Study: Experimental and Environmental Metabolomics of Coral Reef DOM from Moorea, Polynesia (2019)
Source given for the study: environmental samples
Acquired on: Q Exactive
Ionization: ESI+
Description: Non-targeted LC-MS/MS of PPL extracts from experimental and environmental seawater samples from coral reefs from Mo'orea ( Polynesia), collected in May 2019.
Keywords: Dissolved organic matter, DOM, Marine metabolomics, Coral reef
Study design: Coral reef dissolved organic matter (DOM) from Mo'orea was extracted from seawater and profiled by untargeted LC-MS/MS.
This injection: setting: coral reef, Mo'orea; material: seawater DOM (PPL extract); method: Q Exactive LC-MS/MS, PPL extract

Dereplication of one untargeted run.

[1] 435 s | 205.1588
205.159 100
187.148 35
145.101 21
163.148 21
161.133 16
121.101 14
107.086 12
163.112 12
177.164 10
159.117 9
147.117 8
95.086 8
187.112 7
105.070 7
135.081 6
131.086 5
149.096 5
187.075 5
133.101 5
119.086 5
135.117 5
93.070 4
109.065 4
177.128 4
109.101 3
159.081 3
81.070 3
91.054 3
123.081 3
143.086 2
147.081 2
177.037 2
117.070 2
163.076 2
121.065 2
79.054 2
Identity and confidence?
The ion is C14H21O+.
Peaks:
205.159 precursor
187.148 C14H19+ (H2O lost)
177.164 C13H21+ (CO lost)
177.128 C12H17O+ (C2H4 lost)
163.148 C12H19+ (C2H2O lost)
163.112 C11H15O+ (C3H6 lost)
161.133 C12H17+ (C2H4O lost)
159.117 C12H15+ (C2H6O lost)
149.096 C10H13O+ (C4H8 lost)
147.117 C11H15+ (C3H6O lost)
147.081 C10H11O+ (C4H10 lost)
145.101 C11H13+ (C3H8O lost)
143.086 C11H11+ (C3H10O lost)
135.117 C10H15+ (C4H6O lost)
135.081 C9H11O+ (C5H10 lost)
133.101 C10H13+ (C4H8O lost)
131.086 C10H11+ (C4H10O lost)
123.081 C8H11O+ (C6H10 lost)
121.101 C9H13+ (C5H8O lost)
121.065 C8H9O+ (C6H12 lost)
119.086 C9H11+ (C5H10O lost)
117.070 C9H9+ (C5H12O lost)
109.101 C8H13+ (C6H8O lost)
109.065 C7H9O+ (C7H12 lost)
107.086 C8H11+ (C6H10O lost)
105.070 C8H9+ (C6H12O lost)
95.086 C7H11+ (C7H10O lost)
93.070 C7H9+ (C7H12O lost)
91.054 C7H7+ (C7H14O lost)
81.070 C6H9+ (C8H12O lost)
79.054 C6H7+ (C8H14O lost)

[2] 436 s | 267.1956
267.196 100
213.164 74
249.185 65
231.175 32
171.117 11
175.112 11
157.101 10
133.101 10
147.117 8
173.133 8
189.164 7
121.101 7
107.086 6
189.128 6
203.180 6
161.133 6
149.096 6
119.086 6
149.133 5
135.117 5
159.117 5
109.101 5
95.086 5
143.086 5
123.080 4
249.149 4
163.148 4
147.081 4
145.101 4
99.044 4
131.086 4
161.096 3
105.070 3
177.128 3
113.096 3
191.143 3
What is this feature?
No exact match. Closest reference: aphidicolin, CC1(CO)C(O)CCC2(C)C1CCC1CC3CC12CCC3(O)CO ([M+H-H2O]+ 321.2424), shifted by -54.0470 (-C4H6). Ion formula C16H27O3+. The link is tentative.
Peaks:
267.196 precursor
249.185 C16H25O2+ (H2O lost)
231.175 C16H23O+ (2 H2O lost)
213.164 C16H21+ (3 H2O lost)
203.180 C15H23+ (CH2O2 + H2O lost)
189.128 C13H17O+ (C3H10O2 lost)
173.133 C13H17+ (C3H10O3 lost)
171.117 C13H15+ (C3H12O3 lost)
161.133 C12H17+ (C4H10O3 lost)
149.133 C11H17+ (C5H10O3 lost)
149.096 C10H13O+ (C6H14O2 lost)
147.117 C11H15+ (C5H12O3 lost)
145.101 C11H13+ (C5H14O3 lost)
143.086 C11H11+ (C5H16O3 lost)
135.117 C10H15+ (C6H12O3 lost)
133.101 C10H13+ (C6H14O3 lost)
131.086 C10H11+ (C6H16O3 lost)
121.101 C9H13+ (C7H14O3 lost)
119.086 C9H11+ (C7H16O3 lost)
109.101 C8H13+ (C8H14O3 lost)
107.086 C8H11+ (C8H16O3 lost)
105.070 C8H9+ (C8H18O3 lost)
95.086 C7H11+ (C9H16O3 lost)

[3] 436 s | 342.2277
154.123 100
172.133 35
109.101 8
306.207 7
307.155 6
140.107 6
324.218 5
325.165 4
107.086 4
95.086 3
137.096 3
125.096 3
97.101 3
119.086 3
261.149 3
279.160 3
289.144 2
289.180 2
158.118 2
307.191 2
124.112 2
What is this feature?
Likely formula C18H31NO5 ([M+H]+, ion C18H32NO5+).
Peaks:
324.218 C18H30NO4+ (H2O lost)
306.207 C18H28NO3+ (2 H2O lost)
172.133 C9H18NO2+ (C9H14O3 lost)
154.123 C9H16NO+ (C9H16O4 lost)
140.107 C8H14NO+
109.101 C8H13+
107.086 C8H11+

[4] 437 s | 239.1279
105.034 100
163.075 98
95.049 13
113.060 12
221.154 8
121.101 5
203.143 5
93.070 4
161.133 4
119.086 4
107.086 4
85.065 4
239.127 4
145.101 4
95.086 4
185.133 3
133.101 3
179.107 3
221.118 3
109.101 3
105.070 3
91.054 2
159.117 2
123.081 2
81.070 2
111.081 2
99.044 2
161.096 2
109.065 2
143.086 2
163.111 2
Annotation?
Likely formula C13H18O4 ([M+H]+, ion C13H19O4+).
Peaks:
239.127 precursor
163.075 C10H11O2+ (C3H8O2 lost)
161.133 C12H17+ (CH2O4 lost)
121.101 C9H13+ (C4H6O4 lost)
119.086 C9H11+ (C4H8O4 lost)
113.060 C6H9O2+ (C7H10O2 lost)
107.086 C8H11+ (C5H8O4 lost)
105.034 C7H5O+ (C6H14O3 lost)
95.049 C6H7O+ (C7H12O3 lost)
93.070 C7H9+ (C6H10O4 lost)

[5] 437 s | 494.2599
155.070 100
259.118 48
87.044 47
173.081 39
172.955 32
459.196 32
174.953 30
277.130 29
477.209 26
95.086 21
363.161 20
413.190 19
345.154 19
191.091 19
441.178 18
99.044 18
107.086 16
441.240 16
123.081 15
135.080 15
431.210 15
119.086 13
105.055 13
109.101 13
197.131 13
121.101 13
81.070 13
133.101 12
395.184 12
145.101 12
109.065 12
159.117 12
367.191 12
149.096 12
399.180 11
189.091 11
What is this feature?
Likely formula C22H36O11 ([M+NH4]+, ion C22H40NO11+).
Peaks:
345.154 C16H25O8+ (C6H15NO3 lost)
259.118 C12H19O6+
191.091 C8H15O5+
189.091 C12H13O2+
173.081 C8H13O4+
159.117 C12H15+
155.070 C8H11O3+
149.096 C10H13O+
145.101 C11H13+
135.080 C9H11O+
133.101 C10H13+
123.081 C8H11O+
121.101 C9H13+
119.086 C9H11+
109.101 C8H13+
109.065 C7H9O+
107.086 C8H11+
105.055 C4H9O3+
99.044 C5H7O2+
95.086 C7H11+
87.044 C4H7O2+
81.070 C6H9+

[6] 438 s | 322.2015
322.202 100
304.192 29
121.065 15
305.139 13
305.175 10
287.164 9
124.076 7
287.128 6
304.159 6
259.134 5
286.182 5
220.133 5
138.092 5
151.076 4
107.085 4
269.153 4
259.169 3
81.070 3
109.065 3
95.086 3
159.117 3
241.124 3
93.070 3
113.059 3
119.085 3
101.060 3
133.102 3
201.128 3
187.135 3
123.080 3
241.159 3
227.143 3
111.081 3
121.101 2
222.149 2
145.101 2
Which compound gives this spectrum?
The ion is C18H28NO4+.
Peaks:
322.202 precursor
305.175 C18H25O4+ (NH3 lost)
304.192 C18H26NO3+ (H2O lost)
287.164 C18H23O3+ (H2O + NH3 lost)
269.153 C18H21O2+ (2 H2O + NH3 lost)
259.169 C17H23O2+ (CH5NO2 lost)
259.134 C16H19O3+ (C2H9NO lost)
241.159 C17H21O+ (CH7NO3 lost)
227.143 C16H19O+ (C2H9NO3 lost)
222.149 C13H20NO2+ (C5H8O2 lost)
220.133 C13H18NO2+ (C5H10O2 lost)
201.128 C14H17O+ (C4H11NO3 lost)
159.117 C12H15+ (C6H13NO4 lost)
151.076 C9H11O2+ (C9H17NO2 lost)
145.101 C11H13+ (C7H15NO4 lost)
138.092 C8H12NO+ (C10H16O3 lost)
133.102 C10H13+ (C8H15NO4 lost)
124.076 C7H10NO+ (C11H18O3 lost)
123.080 C8H11O+ (C10H17NO3 lost)
121.101 C9H13+
121.065 C8H9O+
119.085 C9H11+
113.059 C6H9O2+
111.081 C7H11O+
109.065 C7H9O+
107.085 C8H11+
101.060 C5H9O2+
95.086 C7H11+
93.070 C7H9+
81.070 C6H9+

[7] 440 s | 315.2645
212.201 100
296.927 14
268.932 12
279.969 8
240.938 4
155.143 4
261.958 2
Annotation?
The ion is C17H35N2O3+.
Peaks:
212.201 C13H26NO+ (C4H9NO2 lost)
Candidates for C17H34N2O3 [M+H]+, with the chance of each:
2-[3-(decanoylamino)propyl-dimethylazaniumyl]acetate, CCCCCCCCCC(=O)NCCC[N+](C)(C)CC(=O)[O-]: 0.30
not listed: 0.70

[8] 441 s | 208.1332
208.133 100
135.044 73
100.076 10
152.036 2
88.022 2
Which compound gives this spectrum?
The ion is C12H18NO2+.
Peaks:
208.133 precursor
135.044 C8H7O2+ (C4H11N lost)
100.076 C5H10NO+ (C7H8O lost)
